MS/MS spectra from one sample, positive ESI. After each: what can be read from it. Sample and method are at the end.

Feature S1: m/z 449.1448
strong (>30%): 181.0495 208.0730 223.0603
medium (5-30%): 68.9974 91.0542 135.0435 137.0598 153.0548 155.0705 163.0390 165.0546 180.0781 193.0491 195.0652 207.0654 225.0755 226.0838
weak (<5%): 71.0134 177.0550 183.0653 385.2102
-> C22H25O10+; most likely C22H24O10 as [M+H]+. No structure assigned. Likely class: Organooxygen compounds. (p = 0.93). RT = 220 s.
Possible structures for C22H24O10 [M+H]+ (probability): COc1cc(C(=O)C(CO)Oc2c(OC)cc(C=CC(=O)O)cc2OC)cc(OC)c1O (in silico) (12%); something else (88%)
Assigned peaks: 68.9974 = C3HO2+; 91.0542 = C7H7+; 135.0435 = C8H7O2+; 137.0598 = C8H9O2+; 153.0548 = C8H9O3+; 155.0705 = C8H11O3+; 163.0390 = C9H7O3+; 165.0546 = C9H9O3+; 177.0550 = C10H9O3+; 180.0781 = C10H12O3+•; 181.0495 = C9H9O4+; 183.0653 = C9H11O4+; 193.0491 = C10H9O4+; 195.0652 = C10H11O4+; 207.0654 = C11H11O4+; 208.0730 = C11H12O4+•; 223.0603 = C11H11O5+; 225.0755 = C11H13O5+; 226.0838 = C11H14O5+•

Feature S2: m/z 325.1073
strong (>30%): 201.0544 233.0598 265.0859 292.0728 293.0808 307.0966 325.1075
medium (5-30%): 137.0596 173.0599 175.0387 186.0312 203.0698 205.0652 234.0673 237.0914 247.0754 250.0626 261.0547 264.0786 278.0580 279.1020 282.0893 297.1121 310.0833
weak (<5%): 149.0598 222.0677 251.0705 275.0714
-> Composition C19H17O5+; not identified further. (p = 1.00). RT = 225 s.
Assigned peaks: 137.0596 = C8H9O2+ (C11H8O3 lost); 149.0598 = C9H9O2+ (C10H8O3 lost); 173.0599 = C11H9O2+ (C8H8O3 lost); 175.0387 = C10H7O3+ (C9H10O2 lost); 201.0544 = C12H9O3+ (C7H8O2 lost); 203.0698 = C12H11O3+ (C7H6O2 lost); 205.0652 = C15H9O+ (C4H8O4 lost); 233.0598 = C16H9O2+ (C3H8O3 lost); 237.0914 = C16H13O2+ (C3H4O3 lost); 247.0754 = C17H11O2+ (C2H6O3 lost); 250.0626 = C16H10O3+•; 251.0705 = C16H11O3+ (C3H6O2 lost); 261.0547 = C17H9O3+ (C2H8O2 lost); 264.0786 = C17H12O3+•; 265.0859 = C17H13O3+ (C2H4O2 lost); 275.0714 = C18H11O3+ (CH6O2 lost); 278.0580 = C17H10O4+•; 279.1020 = C18H15O3+ (CH2O2 lost); 292.0728 = C18H12O4+•; 293.0808 = C18H13O4+ (CH4O lost); 297.1121 = C18H17O4+ (CO lost); 307.0966 = C19H15O4+ (H2O lost); 325.1075 = C19H17O5+ precursor

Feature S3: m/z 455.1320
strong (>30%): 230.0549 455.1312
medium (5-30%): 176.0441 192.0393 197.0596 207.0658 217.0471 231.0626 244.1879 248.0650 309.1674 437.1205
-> C22H24NaO9+; most likely C22H24O9 as [M+Na]+. No structure assigned. (p = 0.95). RT = 235 s.
Possible structures for C22H24O9 [M+Na]+ (probability): COc1cc(C(=O)C(CO)Oc2c(OC)cc(C=CC=O)cc2OC)cc(OC)c1O (in silico) (15%); COC(=O)C=Cc1ccc(OC(CO)C(=O)c2cc(OC)c(O)c(OC)c2)c(OC)c1 (in silico) (7%); something else (78%)
Assigned peaks: 197.0596 = C13H9O2+; 207.0658 = C11H11O4+; 217.0471 = C10H10NaO4+; 230.0549 = C11H11NaO4+•; 231.0626 = C11H12NaO4+; 437.1205 = C22H22NaO8+ (H2O lost); 455.1312 = C22H24NaO9+ precursor

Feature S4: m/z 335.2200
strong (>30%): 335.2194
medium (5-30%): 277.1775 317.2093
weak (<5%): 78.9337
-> Composition C18H32NaO4+; not identified further. Another ion of the same compound would help confirm this. (p = 0.91). RT = 246 s.
Assigned peaks: 277.1775 = C15H26NaO3+ (C3H6O lost); 317.2093 = C18H30NaO3+ (H2O lost); 335.2194 = C18H32NaO4+ precursor

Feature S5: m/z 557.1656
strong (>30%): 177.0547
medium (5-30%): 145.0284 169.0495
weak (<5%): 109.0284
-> Composition C28H29O12+; not identified further. Likely class: Cinnamic acids and derivatives. (p = 0.91). RT = 270 s.
Assigned peaks: 145.0284 = C9H5O2+; 169.0495 = C8H9O4+; 177.0547 = C10H9O3+

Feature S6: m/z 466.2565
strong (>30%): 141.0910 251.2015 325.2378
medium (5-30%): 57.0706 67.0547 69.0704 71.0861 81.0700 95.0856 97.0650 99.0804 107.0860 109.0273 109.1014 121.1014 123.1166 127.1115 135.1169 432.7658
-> Composition C21H41NO8P+; not identified further. Likely class: Glycerophospholipids. (p = 0.98). RT = 277 s.
Assigned peaks: 57.0706 = C4H9+; 67.0547 = C5H7+; 69.0704 = C5H9+; 71.0861 = C5H11+; 81.0700 = C6H9+; 95.0856 = C7H11+; 97.0650 = C6H9O+; 99.0804 = C6H11O+; 107.0860 = C8H11+; 109.1014 = C8H13+; 121.1014 = C9H13+; 123.1166 = C9H15+; 127.1115 = C8H15O+; 135.1169 = C10H15+; 141.0910 = C8H13O2+; 251.2015 = C16H27O2+; 325.2378 = C19H33O4+ (C2H8NO4P lost)

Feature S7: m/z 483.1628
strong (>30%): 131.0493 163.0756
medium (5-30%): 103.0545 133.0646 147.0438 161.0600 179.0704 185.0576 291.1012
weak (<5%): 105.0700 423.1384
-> C24H28NaO9+; most likely C24H28O9 as [M+Na]+. No structure assigned. Likely class: Phenols. (p = 0.98). RT = 283 s.
Possible structures for C24H28O9 [M+Na]+ (probability): COc1cc(C(O)C(COC(C)=O)Oc2ccc(C=CCOC(C)=O)cc2OC)ccc1O (50%); COc1cc(C(O)C(COC(C)=O)Oc2ccc(C=CCOC(C)=O)cc2)cc(OC)c1O (4%); something else (46%)
Assigned peaks: 103.0545 = C8H7+; 131.0493 = C9H7O+; 133.0646 = C9H9O+; 147.0438 = C9H7O2+; 161.0600 = C10H9O2+; 163.0756 = C10H11O2+; 179.0704 = C10H11O3+; 185.0576 = C10H10NaO2+; 291.1012 = C19H15O3+ (C5H13NaO6 lost)

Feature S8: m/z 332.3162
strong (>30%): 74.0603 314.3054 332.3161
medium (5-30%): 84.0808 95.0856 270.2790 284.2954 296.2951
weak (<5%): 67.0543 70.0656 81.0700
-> C19H42NO3+; most likely C19H41NO3 as [M+H]+. No structure assigned. (p = 0.96). RT = 285 s.
Possible structures for C19H41NO3 [M+H]+ (probability): 2-(methylamino)octadecane-1,3,4-triol, CCCCCCCCCCCCCCC(O)C(O)C(CO)NC (16%); something else (84%)
Assigned peaks: 67.0543 = C5H7+; 74.0603 = C3H8NO+; 84.0808 = C5H10N+; 95.0856 = C7H11+; 270.2790 = C17H36NO+ (C2H6O2 lost); 284.2954 = C18H38NO+ (CH4O2 lost); 296.2951 = C19H38NO+ (2 H2O lost); 314.3054 = C19H40NO2+ (H2O lost); 332.3161 = C19H42NO3+ precursor

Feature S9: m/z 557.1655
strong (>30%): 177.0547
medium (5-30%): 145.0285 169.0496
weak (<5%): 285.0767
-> Composition C28H29O12+; not identified further. Likely class: Cinnamic acids and derivatives. (p = 0.91). RT = 292 s.
Assigned peaks: 145.0285 = C9H5O2+; 169.0496 = C8H9O4+; 177.0547 = C10H9O3+

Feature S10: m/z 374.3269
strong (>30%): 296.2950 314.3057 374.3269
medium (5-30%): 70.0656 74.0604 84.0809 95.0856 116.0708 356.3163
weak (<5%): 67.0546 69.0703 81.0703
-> C21H44NO4+; most likely C21H43NO4 as [M+H]+. No structure assigned. (p = 0.95). RT = 303 s.
Assigned peaks: 70.0656 = C4H8N+; 74.0604 = C3H8NO+; 81.0703 = C6H9+; 84.0809 = C5H10N+; 95.0856 = C7H11+; 116.0708 = C5H10NO2+; 296.2950 = C19H38NO+ (C2H6O3 lost); 314.3057 = C19H40NO2+ (C2H4O2 lost); 356.3163 = C21H42NO3+ (H2O lost); 374.3269 = C21H44NO4+ precursor

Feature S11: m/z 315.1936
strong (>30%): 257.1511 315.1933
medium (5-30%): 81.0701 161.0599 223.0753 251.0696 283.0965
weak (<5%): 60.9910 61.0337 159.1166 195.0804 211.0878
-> Composition C18H28NaO3+; not identified further. Another ion of the same compound would help confirm this. (p = 0.96). RT = 319 s.
Assigned peaks: 81.0701 = C6H9+; 159.1166 = C12H15+ (C6H13NaO3 lost); 161.0599 = C10H9O2+ (C8H19NaO lost); 257.1511 = C15H22NaO2+ (C3H6O lost); 315.1933 = C18H28NaO3+ precursor

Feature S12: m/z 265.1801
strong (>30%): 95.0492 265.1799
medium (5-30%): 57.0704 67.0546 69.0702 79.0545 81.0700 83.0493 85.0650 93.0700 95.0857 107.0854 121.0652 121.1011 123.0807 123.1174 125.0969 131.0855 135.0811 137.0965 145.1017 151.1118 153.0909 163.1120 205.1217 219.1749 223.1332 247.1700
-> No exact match. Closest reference: FA 18:3;O2 ([M+H-H2O]+ 293.2111), shifted by -28.0313 (-C2H4). (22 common, 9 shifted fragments) That gives C16H25O3+. The formula is firmer than the structure. RT = 329 s.
Assigned peaks: 67.0546 = C5H7+ (C11H18O3 lost); 69.0702 = C5H9+ (C11H16O3 lost); 79.0545 = C6H7+ (C10H18O3 lost); 81.0700 = C6H9+ (C10H16O3 lost); 83.0493 = C5H7O+ (C11H18O2 lost); 93.0700 = C7H9+ (C9H16O3 lost); 95.0492 = C6H7O+ (C10H18O2 lost); 95.0857 = C7H11+ (C9H14O3 lost); 107.0854 = C8H11+ (C8H14O3 lost); 121.0652 = C8H9O+ (C8H16O2 lost); 121.1011 = C9H13+ (C7H12O3 lost); 123.0807 = C8H11O+ (C8H14O2 lost); 125.0969 = C8H13O+ (C8H12O2 lost); 131.0855 = C10H11+ (C6H14O3 lost); 135.0811 = C9H11O+ (C7H14O2 lost); 137.0965 = C9H13O+ (C7H12O2 lost); 145.1017 = C11H13+ (C5H12O3 lost); 153.0909 = C9H13O2+ (C7H12O lost); 163.1120 = C11H15O+ (C5H10O2 lost); 205.1217 = C13H17O2+ (C3H8O lost); 223.1332 = C13H19O3+ (C3H6 lost); 247.1700 = C16H23O2+ (H2O lost); 265.1799 = C16H25O3+ precursor

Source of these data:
Source given for the study: environmental samples
Mass spectrometer: Q Exactive
Preparation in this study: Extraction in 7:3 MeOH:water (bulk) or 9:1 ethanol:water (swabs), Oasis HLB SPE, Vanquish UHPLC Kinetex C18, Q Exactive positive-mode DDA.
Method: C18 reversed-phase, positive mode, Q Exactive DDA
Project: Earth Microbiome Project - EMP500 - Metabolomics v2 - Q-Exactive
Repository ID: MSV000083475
